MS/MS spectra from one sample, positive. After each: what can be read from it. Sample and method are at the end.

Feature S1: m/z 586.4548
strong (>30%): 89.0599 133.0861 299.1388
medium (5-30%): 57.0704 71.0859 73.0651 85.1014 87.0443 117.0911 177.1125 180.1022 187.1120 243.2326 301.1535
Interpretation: Level 3: related to the [M+NH4]+ ion of Polidocanol, CCCCCCCCCCCCOCCOCCOCCOCCOCCOCCOCCOCCOCCO, with -CH2 (-14.0157 Da). Formula C29H60O10, [M+NH4]+. Treat the relationship as a lead only. Retention 5.3 min.

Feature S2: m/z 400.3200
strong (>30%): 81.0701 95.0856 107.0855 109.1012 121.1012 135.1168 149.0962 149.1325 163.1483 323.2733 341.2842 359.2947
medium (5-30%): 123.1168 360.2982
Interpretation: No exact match. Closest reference: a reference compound, CC(CCC(=O)O)C1CCC2C3CCC4CC(NCC(=O)O)CCC4(C)C3CCC12C ([M+H]+ 434.3265), shifted by -34.0055 (-H2O2). Formula C26H41NO2, [M+H]+. The link is tentative. Retention 5.4 min.

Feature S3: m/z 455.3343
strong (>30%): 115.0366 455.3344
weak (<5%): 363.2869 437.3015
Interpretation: Likely formula C24H48O6 ([M+Na]+, ion C24H48NaO6+). Retention 5.5 min.

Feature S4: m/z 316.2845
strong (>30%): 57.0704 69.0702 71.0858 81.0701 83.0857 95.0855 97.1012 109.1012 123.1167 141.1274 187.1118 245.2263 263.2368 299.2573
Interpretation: Likely formula C18H34O3 ([M+NH4]+, ion C18H38NO3+). Retention 5.5 min.
Chance of each structure for C18H34O3 [M+NH4]+: 0.08 10-Oxooctadecanoic acid, CCCCCCCCC(=O)CCCCCCCCC(=O)O; 0.05 13-oxo-octadecanoic acid, CCCCCC(=O)CCCCCCCCCCCC(=O)O; 0.04 9-Oxooctadecanoic acid, CCCCCCCCCC(=O)CCCCCCCC(=O)O; 0.04 8-oxo-octadecanoic acid, CCCCCCCCCCC(=O)CCCCCCC(=O)O; 0.03 6-keto stearic acid, CCCCCCCCCCCCC(=O)CCCCC(=O)O; 0.76 other

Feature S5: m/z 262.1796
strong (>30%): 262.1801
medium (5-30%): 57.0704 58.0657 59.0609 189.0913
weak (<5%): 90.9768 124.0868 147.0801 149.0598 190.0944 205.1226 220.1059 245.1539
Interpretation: Composition C16H24NO2+; not identified further. Retention 7.7 min.

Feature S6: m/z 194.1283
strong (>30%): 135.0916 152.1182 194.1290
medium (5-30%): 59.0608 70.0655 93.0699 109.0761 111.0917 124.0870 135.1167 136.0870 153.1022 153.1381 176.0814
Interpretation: Likely formula C10H15N3O ([M+H]+, ion C10H16N3O+). Retention 7.7 min.

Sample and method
Organism or sample type: Rattus norvegicus
Acquired on: Q Exactive
Study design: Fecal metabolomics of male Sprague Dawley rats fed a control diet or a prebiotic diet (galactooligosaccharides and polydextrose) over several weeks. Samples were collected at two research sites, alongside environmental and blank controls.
Sample: material: feces
Dataset: ONR RatStudy
